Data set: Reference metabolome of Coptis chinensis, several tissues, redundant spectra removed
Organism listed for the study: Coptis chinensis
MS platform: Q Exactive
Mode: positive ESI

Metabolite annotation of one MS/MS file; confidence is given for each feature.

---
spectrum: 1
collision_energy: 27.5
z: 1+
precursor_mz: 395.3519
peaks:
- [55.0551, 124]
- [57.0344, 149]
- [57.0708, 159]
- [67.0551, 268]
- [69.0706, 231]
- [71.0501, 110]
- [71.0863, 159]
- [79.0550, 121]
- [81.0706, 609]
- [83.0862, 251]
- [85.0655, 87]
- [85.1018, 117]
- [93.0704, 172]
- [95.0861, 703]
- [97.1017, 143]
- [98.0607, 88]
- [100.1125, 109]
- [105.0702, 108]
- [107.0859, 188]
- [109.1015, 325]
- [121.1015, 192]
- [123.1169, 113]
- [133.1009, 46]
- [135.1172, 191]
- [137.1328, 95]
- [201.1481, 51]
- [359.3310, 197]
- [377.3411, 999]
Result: The ion is C25H47O3+. Class: Fatty Acyls. Confidence 1.00.
Peaks:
55.0551 C4H7+
57.0344 C3H5O+
57.0708 C4H9+
67.0551 C5H7+
69.0706 C5H9+
71.0501 C4H7O+
71.0863 C5H11+
79.0550 C6H7+
81.0706 C6H9+
83.0862 C6H11+
85.0655 C5H9O+
85.1018 C6H13+
93.0704 C7H9+
95.0861 C7H11+
97.1017 C7H13+
105.0702 C8H9+
107.0859 C8H11+
109.1015 C8H13+
121.1015 C9H13+
123.1169 C9H15+
133.1009 C10H13+
135.1172 C10H15+
137.1328 C10H17+
201.1481 C11H21O3+
359.3310 C25H43O+
377.3411 C25H45O2+

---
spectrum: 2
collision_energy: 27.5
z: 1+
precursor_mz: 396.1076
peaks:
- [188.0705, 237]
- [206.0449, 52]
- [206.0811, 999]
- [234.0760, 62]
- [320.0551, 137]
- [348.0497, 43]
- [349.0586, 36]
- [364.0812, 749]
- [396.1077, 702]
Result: The ion is C21H18NO7+. Class: Isoquinolines and derivatives. Confidence 1.00.
Peaks:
188.0705 C11H10NO2+
206.0449 C10H8NO4+
206.0811 C11H12NO3+
234.0760 C12H12NO4+
320.0551 C18H10NO5+
348.0497 C19H10NO6+
364.0812 C20H14NO6+
396.1077 C21H18NO7+ precursor

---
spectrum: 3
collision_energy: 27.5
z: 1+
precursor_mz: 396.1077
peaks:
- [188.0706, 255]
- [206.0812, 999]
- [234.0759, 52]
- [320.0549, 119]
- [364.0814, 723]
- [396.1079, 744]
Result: The ion is C21H18NO7+. Class: Isoquinolines and derivatives. Confidence 1.00.
Peaks:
188.0706 C11H10NO2+
206.0812 C11H12NO3+
234.0759 C12H12NO4+
320.0549 C18H10NO5+
364.0814 C20H14NO6+
396.1079 C21H18NO7+ precursor

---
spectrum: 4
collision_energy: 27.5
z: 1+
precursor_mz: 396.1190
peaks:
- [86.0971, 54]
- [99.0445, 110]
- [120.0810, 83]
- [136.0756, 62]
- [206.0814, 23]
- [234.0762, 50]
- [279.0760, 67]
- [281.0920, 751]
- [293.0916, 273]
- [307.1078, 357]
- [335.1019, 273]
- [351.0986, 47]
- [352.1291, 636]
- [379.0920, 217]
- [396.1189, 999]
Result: Tentative composition C20H18N3O6+. Confidence 0.81.
Peaks:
99.0445 C5H7O2+
120.0810 C8H10N+
136.0756 C8H10NO+
234.0762 C12H12NO4+
279.0760 C16H11N2O3+
281.0920 C16H13N2O3+
293.0916 C17H13N2O3+
307.1078 C18H15N2O3+
335.1019 C19H15N2O4+
351.0986 C19H15N2O5+
352.1291 C19H18N3O4+
379.0920 C20H15N2O6+
396.1189 C20H18N3O6+ precursor

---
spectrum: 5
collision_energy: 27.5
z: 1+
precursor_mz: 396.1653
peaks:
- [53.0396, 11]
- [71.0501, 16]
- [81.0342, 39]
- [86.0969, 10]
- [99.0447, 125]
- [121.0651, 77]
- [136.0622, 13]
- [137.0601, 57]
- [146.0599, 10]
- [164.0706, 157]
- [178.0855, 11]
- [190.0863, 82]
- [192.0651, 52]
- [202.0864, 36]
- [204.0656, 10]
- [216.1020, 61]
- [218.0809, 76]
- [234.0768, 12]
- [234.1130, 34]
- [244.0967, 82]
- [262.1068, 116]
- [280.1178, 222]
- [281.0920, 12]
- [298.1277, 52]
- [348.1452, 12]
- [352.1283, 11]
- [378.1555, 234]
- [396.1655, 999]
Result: Tentative composition C19H26NO8+. Confidence 0.86.
Peaks:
71.0501 C4H7O+
81.0342 C5H5O+
86.0969 C5H12N+
99.0447 C5H7O2+
121.0651 C8H9O+
137.0601 C8H9O2+
146.0599 C9H8NO+
164.0706 C9H10NO2+
178.0855 C10H12NO2+
190.0863 C11H12NO2+
192.0651 C10H10NO3+
202.0864 C12H12NO2+
204.0656 C11H10NO3+
216.1020 C13H14NO2+
218.0809 C12H12NO3+
234.0768 C12H12NO4+
234.1130 C13H16NO3+
244.0967 C14H14NO3+
262.1068 C14H16NO4+
280.1178 C14H18NO5+
298.1277 C14H20NO6+
348.1452 C18H22NO6+
378.1555 C19H24NO7+
396.1655 C19H26NO8+ precursor

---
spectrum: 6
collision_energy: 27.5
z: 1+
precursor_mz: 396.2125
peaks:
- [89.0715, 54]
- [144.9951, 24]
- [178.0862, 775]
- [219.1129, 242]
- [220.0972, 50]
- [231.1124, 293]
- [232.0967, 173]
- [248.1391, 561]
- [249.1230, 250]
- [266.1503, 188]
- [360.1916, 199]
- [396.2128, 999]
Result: Tentative composition C19H30N3O6+. Confidence 0.69.
Peaks:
89.0715 C3H9N2O+
178.0862 C10H12NO2+
219.1129 C12H15N2O2+
220.0972 C12H14NO3+
231.1124 C13H15N2O2+
232.0967 C13H14NO3+
248.1391 C13H18N3O2+
249.1230 C13H17N2O3+
266.1503 C13H20N3O3+
360.1916 C19H26N3O4+
396.2128 C19H30N3O6+ precursor

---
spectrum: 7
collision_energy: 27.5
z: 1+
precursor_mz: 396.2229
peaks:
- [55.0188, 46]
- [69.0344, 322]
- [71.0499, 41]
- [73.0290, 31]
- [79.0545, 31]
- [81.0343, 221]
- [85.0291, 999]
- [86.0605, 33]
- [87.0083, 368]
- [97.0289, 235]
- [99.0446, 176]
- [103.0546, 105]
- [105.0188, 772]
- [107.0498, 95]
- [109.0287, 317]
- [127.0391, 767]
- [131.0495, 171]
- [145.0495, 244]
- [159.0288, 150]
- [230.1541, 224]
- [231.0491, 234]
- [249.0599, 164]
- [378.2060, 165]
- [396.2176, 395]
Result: The ion is C17H34NO9+. Confidence 1.00.
Peaks:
55.0188 C3H3O+
69.0344 C4H5O+
71.0499 C4H7O+
81.0343 C5H5O+
85.0291 C4H5O2+
87.0083 C3H3O3+
97.0289 C5H5O2+
99.0446 C5H7O2+
103.0546 C8H7+
105.0188 C3H5O4+
107.0498 C7H7O+
109.0287 C6H5O2+
127.0391 C6H7O3+
131.0495 C9H7O+
145.0495 C6H9O4+
159.0288 C6H7O5+
230.1541 C15H20NO+

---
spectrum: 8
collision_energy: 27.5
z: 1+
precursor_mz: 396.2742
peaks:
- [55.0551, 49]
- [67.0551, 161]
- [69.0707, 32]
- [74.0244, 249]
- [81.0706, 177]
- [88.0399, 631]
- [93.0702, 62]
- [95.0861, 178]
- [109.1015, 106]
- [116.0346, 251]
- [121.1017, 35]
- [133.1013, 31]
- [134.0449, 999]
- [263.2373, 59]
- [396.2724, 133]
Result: Ion C22H38NO5+, likely [M+H]+ of C22H37NO5; structure open. Class: Carboxylic acids and derivatives. Confidence 0.97.
Peaks:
55.0551 C4H7+
67.0551 C5H7+
74.0244 C2H4NO2+
81.0706 C6H9+
88.0399 C3H6NO2+
93.0702 C7H9+
95.0861 C7H11+
109.1015 C8H13+
116.0346 C4H6NO3+
134.0449 C4H8NO4+
263.2373 C18H31O+
396.2724 C22H38NO5+ precursor

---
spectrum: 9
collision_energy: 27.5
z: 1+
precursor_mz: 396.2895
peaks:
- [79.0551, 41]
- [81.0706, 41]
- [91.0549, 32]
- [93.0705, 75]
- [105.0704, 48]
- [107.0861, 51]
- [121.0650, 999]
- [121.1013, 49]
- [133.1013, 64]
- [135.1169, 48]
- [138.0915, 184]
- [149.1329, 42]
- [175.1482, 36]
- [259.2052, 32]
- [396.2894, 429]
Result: Ion C26H38NO2+, likely [M+H]+ of C26H37NO2; structure open. Class: Phenols. Confidence 0.95.
Peaks:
79.0551 C6H7+
81.0706 C6H9+
93.0705 C7H9+
105.0704 C8H9+
107.0861 C8H11+
121.0650 C8H9O+
121.1013 C9H13+
133.1013 C10H13+
135.1169 C10H15+
138.0915 C8H12NO+
149.1329 C11H17+
396.2894 C26H38NO2+ precursor

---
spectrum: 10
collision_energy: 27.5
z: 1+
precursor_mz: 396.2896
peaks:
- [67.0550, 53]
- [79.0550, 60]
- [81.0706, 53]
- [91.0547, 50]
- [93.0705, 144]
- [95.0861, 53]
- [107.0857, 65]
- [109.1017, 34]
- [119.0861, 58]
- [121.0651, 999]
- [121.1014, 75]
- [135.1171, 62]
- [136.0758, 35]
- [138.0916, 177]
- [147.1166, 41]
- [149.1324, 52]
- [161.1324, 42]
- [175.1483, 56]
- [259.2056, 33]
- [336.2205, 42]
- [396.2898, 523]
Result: Ion C26H38NO2+, likely [M+H]+ of C26H37NO2; structure open. Class: Phenols. Confidence 0.95.
Peaks:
67.0550 C5H7+
79.0550 C6H7+
81.0706 C6H9+
91.0547 C7H7+
93.0705 C7H9+
95.0861 C7H11+
107.0857 C8H11+
119.0861 C9H11+
121.0651 C8H9O+
121.1014 C9H13+
135.1171 C10H15+
138.0916 C8H12NO+
147.1166 C11H15+
149.1324 C11H17+
161.1324 C12H17+
175.1483 C13H19+
396.2898 C26H38NO2+ precursor

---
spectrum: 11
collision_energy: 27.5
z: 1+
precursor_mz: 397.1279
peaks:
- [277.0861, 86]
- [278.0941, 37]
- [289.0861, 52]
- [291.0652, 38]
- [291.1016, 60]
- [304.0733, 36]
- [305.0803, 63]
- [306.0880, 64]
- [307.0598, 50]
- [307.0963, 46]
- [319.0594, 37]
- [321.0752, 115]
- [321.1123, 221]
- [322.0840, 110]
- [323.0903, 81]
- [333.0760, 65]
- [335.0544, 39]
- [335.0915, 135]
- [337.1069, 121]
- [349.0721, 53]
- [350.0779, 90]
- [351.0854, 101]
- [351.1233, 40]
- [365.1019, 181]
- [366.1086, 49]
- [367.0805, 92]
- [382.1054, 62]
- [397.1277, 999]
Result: The ion is C22H21O7+. Confidence 1.00.
Peaks:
277.0861 C18H13O3+
278.0941 C18H14O3+•
289.0861 C19H13O3+
291.0652 C18H11O4+
291.1016 C19H15O3+
304.0733 C19H12O4+•
305.0803 C19H13O4+
306.0880 C19H14O4+•
307.0598 C18H11O5+
307.0963 C19H15O4+
319.0594 C19H11O5+
321.0752 C19H13O5+
321.1123 C20H17O4+
322.0840 C19H14O5+•
323.0903 C19H15O5+
333.0760 C20H13O5+
335.0544 C19H11O6+
335.0915 C20H15O5+
337.1069 C20H17O5+
349.0721 C20H13O6+
350.0779 C20H14O6+•
351.0854 C20H15O6+
351.1233 C21H19O5+
365.1019 C21H17O6+
366.1086 C21H18O6+•
367.0805 C20H15O7+
382.1054 C21H18O7+•
397.1277 C22H21O7+ precursor

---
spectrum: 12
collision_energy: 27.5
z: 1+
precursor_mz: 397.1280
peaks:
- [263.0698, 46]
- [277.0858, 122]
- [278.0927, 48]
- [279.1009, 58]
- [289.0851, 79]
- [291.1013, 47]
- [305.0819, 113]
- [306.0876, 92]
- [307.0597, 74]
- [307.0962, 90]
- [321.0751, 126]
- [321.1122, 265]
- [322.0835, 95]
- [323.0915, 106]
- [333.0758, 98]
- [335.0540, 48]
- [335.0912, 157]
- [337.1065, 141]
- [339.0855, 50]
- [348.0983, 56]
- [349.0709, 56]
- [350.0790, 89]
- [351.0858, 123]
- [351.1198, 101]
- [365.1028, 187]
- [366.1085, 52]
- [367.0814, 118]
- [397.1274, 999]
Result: The ion is C22H21O7+. Class: Arylnaphthalene lignans. Confidence 1.00.
Peaks:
263.0698 C17H11O3+
277.0858 C18H13O3+
279.1009 C18H15O3+
289.0851 C19H13O3+
291.1013 C19H15O3+
305.0819 C19H13O4+
306.0876 C19H14O4+•
307.0597 C18H11O5+
307.0962 C19H15O4+
321.0751 C19H13O5+
321.1122 C20H17O4+
322.0835 C19H14O5+•
323.0915 C19H15O5+
333.0758 C20H13O5+
335.0540 C19H11O6+
335.0912 C20H15O5+
337.1065 C20H17O5+
339.0855 C19H15O6+
348.0983 C21H16O5+•
349.0709 C20H13O6+
350.0790 C20H14O6+•
351.0858 C20H15O6+
365.1028 C21H17O6+
367.0814 C20H15O7+
397.1274 C22H21O7+ precursor

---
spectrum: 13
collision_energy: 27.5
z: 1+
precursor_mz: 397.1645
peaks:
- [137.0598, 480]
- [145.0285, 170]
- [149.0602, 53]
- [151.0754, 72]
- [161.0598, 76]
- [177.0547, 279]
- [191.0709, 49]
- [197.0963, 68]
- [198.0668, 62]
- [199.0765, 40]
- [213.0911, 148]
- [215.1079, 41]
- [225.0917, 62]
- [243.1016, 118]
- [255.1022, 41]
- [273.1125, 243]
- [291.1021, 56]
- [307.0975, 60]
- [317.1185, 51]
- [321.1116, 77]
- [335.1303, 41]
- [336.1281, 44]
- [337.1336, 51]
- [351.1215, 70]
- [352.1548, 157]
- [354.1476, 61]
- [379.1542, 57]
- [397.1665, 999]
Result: The ion is C23H25O6+. Confidence 0.98.
Peaks:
137.0598 C8H9O2+
145.0285 C9H5O2+
149.0602 C9H9O2+
151.0754 C9H11O2+
161.0598 C10H9O2+
177.0547 C10H9O3+
191.0709 C11H11O3+
197.0963 C14H13O+
198.0668 C13H10O2+•
213.0911 C14H13O2+
225.0917 C15H13O2+
243.1016 C15H15O3+
255.1022 C16H15O3+
273.1125 C16H17O4+
291.1021 C19H15O3+
307.0975 C19H15O4+
317.1185 C21H17O3+
321.1116 C20H17O4+
351.1215 C21H19O5+
354.1476 C21H22O5+•
379.1542 C23H23O5+
397.1665 C23H25O6+ precursor

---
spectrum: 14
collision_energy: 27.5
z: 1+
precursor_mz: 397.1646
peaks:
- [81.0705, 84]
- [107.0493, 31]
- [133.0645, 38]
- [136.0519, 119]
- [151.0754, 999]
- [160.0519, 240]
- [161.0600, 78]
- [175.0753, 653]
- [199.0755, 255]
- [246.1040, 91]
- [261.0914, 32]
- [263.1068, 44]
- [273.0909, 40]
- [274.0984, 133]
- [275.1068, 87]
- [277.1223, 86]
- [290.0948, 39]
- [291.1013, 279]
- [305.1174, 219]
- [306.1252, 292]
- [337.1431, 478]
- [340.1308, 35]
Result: The ion is C23H25O6+. Confidence 0.99.
Peaks:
81.0705 C6H9+
136.0519 C8H8O2+•
151.0754 C9H11O2+
160.0519 C10H8O2+•
161.0600 C10H9O2+
175.0753 C11H11O2+
199.0755 C13H11O2+
263.1068 C18H15O2+
274.0984 C19H14O2+•
275.1068 C19H15O2+
277.1223 C19H17O2+
291.1013 C19H15O3+
305.1174 C20H17O3+
306.1252 C20H18O3+•
337.1431 C21H21O4+

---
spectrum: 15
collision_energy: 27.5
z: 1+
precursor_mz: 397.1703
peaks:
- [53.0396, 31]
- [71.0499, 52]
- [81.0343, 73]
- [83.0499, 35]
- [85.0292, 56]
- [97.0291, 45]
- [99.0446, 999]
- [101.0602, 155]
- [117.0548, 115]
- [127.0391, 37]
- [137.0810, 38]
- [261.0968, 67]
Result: Ion C16H29O11+, likely [M+H]+ of C16H28O11; structure open. Class: Saccharolipids. Confidence 0.97.
Peaks:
71.0499 C4H7O+
81.0343 C5H5O+
85.0292 C4H5O2+
97.0291 C5H5O2+
99.0446 C5H7O2+
101.0602 C5H9O2+
117.0548 C5H9O3+
261.0968 C11H17O7+

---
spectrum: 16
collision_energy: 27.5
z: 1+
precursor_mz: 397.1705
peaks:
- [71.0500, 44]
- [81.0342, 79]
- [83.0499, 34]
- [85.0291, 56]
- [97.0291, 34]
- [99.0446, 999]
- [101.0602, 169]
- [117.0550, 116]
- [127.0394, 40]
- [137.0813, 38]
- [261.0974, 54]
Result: Ion C16H29O11+, likely [M+H]+ of C16H28O11; structure open. Class: Saccharolipids. Confidence 0.97.
Peaks:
71.0500 C4H7O+
81.0342 C5H5O+
85.0291 C4H5O2+
99.0446 C5H7O2+
101.0602 C5H9O2+
117.0550 C5H9O3+
127.0394 C6H7O3+
261.0974 C11H17O7+

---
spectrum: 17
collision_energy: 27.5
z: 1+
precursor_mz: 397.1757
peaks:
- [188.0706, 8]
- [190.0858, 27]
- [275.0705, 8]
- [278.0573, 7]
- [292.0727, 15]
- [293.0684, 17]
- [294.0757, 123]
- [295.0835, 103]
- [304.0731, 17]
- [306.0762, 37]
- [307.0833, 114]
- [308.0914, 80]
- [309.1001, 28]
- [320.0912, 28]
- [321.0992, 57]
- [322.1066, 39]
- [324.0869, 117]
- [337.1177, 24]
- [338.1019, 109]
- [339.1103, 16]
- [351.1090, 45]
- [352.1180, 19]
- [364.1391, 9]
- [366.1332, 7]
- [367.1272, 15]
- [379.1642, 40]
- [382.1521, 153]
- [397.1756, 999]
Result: Ion C22H25N2O5+, likely [M+H]+ of C22H24N2O5; structure open. Confidence 0.95.
Peaks:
188.0706 C11H10NO2+
190.0858 C11H12NO2+
293.0684 C17H11NO4+•
294.0757 C17H12NO4+
295.0835 C17H13NO4+•
304.0731 C19H12O4+•
307.0833 C18H13NO4+•
308.0914 C18H14NO4+
309.1001 C18H15NO4+•
320.0912 C19H14NO4+
321.0992 C19H15NO4+•
322.1066 C19H16NO4+
324.0869 C18H14NO5+
337.1177 C19H17N2O4+
338.1019 C19H16NO5+
339.1103 C19H17NO5+•
351.1090 C20H17NO5+•
352.1180 C20H18NO5+
366.1332 C21H20NO5+
379.1642 C22H23N2O4+
382.1521 C21H22N2O5+•
397.1756 C22H25N2O5+ precursor

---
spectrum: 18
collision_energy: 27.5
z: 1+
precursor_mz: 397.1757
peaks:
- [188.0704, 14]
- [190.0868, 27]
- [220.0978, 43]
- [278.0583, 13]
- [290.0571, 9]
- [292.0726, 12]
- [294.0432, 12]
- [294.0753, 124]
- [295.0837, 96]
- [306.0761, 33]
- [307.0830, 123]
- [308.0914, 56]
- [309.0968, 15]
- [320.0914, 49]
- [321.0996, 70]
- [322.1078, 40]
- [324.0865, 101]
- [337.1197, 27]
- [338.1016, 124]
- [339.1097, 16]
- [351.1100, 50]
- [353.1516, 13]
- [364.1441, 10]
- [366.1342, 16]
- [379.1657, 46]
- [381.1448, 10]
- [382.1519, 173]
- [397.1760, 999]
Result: Ion C22H25N2O5+, likely [M+H]+ of C22H24N2O5; structure open. Confidence 0.95.
Peaks:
188.0704 C11H10NO2+
190.0868 C11H12NO2+
220.0978 C12H14NO3+
294.0753 C17H12NO4+
295.0837 C17H13NO4+•
307.0830 C18H13NO4+•
308.0914 C18H14NO4+
320.0914 C19H14NO4+
321.0996 C19H15NO4+•
322.1078 C19H16NO4+
324.0865 C18H14NO5+
337.1197 C19H17N2O4+
338.1016 C19H16NO5+
351.1100 C20H17NO5+•
366.1342 C21H20NO5+
379.1657 C22H23N2O4+
381.1448 C21H21N2O5+
382.1519 C21H22N2O5+•
397.1760 C22H25N2O5+ precursor

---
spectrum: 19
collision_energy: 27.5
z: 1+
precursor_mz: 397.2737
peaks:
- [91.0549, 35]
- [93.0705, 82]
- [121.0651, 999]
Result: The ion is C26H37O3+. Confidence 0.99.
Peaks:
93.0705 C7H9+
121.0651 C8H9O+

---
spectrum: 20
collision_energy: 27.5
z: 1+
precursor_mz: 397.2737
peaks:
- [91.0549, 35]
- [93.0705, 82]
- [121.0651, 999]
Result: The ion is C26H37O3+. Confidence 0.99.
Peaks:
93.0705 C7H9+
121.0651 C8H9O+
